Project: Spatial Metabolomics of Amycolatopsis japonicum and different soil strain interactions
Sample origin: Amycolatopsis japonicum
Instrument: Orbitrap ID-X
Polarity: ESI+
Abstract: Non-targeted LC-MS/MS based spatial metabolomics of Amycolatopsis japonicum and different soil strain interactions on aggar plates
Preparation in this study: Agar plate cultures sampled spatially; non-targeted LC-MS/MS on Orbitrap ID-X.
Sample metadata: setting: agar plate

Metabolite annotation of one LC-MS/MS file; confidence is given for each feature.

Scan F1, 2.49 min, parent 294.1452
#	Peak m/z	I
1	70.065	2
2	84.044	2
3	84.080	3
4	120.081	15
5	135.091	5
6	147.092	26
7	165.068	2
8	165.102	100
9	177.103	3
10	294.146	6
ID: Best ion formula, uncertain: C14H20N3O4+. Confidence 0.51.
Annotated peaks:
  120.081 C8H10N+
  135.091 C8H11N2+
  147.092 C9H11N2+
  165.102 C9H13N2O+
  294.146 precursor

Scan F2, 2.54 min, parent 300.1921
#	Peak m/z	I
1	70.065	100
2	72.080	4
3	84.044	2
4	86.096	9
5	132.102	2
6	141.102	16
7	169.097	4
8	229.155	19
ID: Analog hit: diprotin A | CCC(C)C(N)C(=O)N1CCCC1C(=O)NC(C(=O)O)C(C)CC | [M+H]+ | delta -42.0470 | -C3H6. (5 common, 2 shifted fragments) Formula C14H25N3O4, [M+H]+.
Annotated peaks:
  70.065 C4H8N+
  86.096 C5H12N+
  132.102 C6H14NO2+
  141.102 C7H13N2O+
  169.097 C8H13N2O2+
  229.155 C11H21N2O3+

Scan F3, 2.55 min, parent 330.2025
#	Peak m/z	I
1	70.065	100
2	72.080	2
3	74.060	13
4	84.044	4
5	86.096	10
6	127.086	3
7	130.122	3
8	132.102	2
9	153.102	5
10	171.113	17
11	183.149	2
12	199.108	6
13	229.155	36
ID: C15H28N3O5+; most likely C15H27N3O5 as [M+H]+. No structure assigned. Confidence 0.98.
Candidates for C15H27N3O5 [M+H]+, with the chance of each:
  50% Thr-Pro-Ile, CCC(C)C(NC(=O)C1CCCN1C(=O)C(N)C(C)O)C(=O)O
  9% Thr-Pro-Leu, CC(C)CC(NC(=O)C1CCCN1C(=O)C(N)C(C)O)C(=O)O
  41% not listed
Annotated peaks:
  70.065 C4H8N+
  74.060 C3H8NO+
  86.096 C5H12N+
  153.102 C8H13N2O+
  171.113 C8H15N2O2+
  199.108 C9H15N2O3+
  229.155 C11H21N2O3+

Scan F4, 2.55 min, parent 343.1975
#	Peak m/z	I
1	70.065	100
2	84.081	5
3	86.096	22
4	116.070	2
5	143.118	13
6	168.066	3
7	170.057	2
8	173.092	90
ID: C15H27N4O5+; most likely C15H26N4O5 as [M+H]+. No structure assigned. Confidence 1.00.
Candidates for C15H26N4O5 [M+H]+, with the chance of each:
  9% CC(C)CC(NC(=O)CN)C(=O)N1CCCC1C(=O)NCC(=O)O (in silico)
  4% CCC(C)C(NC(=O)CN)C(=O)N1CCCC1C(=O)NCC(=O)O (in silico)
  87% not listed
Annotated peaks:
  70.065 C4H8N+
  84.081 C5H10N+
  86.096 C5H12N+
  143.118 C7H15N2O+
  173.092 C7H13N2O3+

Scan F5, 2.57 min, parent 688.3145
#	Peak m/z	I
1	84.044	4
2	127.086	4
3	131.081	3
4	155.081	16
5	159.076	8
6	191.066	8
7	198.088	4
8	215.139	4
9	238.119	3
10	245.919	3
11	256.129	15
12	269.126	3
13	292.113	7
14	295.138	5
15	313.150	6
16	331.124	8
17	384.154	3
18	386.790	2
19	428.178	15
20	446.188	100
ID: No confident match or formula.

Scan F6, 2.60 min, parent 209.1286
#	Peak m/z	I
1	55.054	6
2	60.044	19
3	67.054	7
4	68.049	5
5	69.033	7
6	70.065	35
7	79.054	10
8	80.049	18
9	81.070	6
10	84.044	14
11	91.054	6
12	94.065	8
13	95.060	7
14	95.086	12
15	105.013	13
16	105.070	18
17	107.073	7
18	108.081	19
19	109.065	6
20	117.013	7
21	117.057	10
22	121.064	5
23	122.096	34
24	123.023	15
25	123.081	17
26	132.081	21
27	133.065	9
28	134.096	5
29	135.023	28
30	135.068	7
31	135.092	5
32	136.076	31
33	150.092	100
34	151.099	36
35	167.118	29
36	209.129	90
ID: Ion formula C11H17N2O2+; adduct and structure open. Confidence 0.99.
Annotated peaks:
  55.054 C4H7+
  60.044 C2H6NO+
  67.054 C5H7+
  68.049 C4H6N+
  69.033 C4H5O+
  70.065 C4H8N+
  79.054 C6H7+
  80.049 C5H6N+
  81.070 C6H9+
  84.044 C4H6NO+
  91.054 C7H7+
  94.065 C6H8N+
  95.060 C5H7N2+
  95.086 C7H11+
  105.070 C8H9+
  108.081 C7H10N+
  109.065 C7H9O+
  117.057 C8H7N+•
  121.064 C8H9O+
  122.096 C8H12N+
  123.081 C8H11O+
  132.081 C9H10N+
  133.065 C9H9O+
  134.096 C9H12N+
  135.092 C8H11N2+
  136.076 C8H10NO+
  150.092 C9H12NO+
  151.099 C9H13NO+•
  167.118 C9H15N2O+
  209.129 precursor

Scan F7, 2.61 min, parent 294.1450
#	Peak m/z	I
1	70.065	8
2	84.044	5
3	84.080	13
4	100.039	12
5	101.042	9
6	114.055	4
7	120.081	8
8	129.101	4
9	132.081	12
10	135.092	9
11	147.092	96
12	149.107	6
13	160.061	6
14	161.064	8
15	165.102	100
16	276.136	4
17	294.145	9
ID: Best ion formula, uncertain: C14H20N3O4+. Confidence 0.51.
Annotated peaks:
  70.065 C4H8N+
  84.044 C4H6NO+
  84.080 C5H10N+
  100.039 C4H6NO2+
  120.081 C8H10N+
  132.081 C9H10N+
  135.092 C8H11N2+
  147.092 C9H11N2+
  149.107 C9H13N2+
  160.061 C6H10NO4+
  165.102 C9H13N2O+
  294.145 precursor

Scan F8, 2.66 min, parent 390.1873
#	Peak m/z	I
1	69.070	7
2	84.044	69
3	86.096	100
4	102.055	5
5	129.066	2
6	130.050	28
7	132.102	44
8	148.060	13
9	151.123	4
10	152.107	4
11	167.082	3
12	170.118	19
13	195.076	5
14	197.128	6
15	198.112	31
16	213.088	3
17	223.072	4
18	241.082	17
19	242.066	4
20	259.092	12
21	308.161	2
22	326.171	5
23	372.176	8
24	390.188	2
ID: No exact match. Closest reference: gamma-Glutamylleucine, CC(C)CC(NC(=O)CCC(N)C(=O)O)C(=O)O ([M+H]+ 261.1445), shifted by +129.0426 (+C5H7NO3). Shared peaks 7, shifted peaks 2. Formula C16H27N3O8, [M+H]+. The link is tentative.
Annotated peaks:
  84.044 C4H6NO+
  86.096 C5H12N+
  102.055 C4H8NO2+
  130.050 C5H8NO3+
  132.102 C6H14NO2+
  152.107 C9H14NO+
  170.118 C9H16NO2+
  198.112 C10H16NO3+
  213.088 C9H13N2O4+
  259.092 C10H15N2O6+
  372.176 C16H26N3O7+
  390.188 precursor
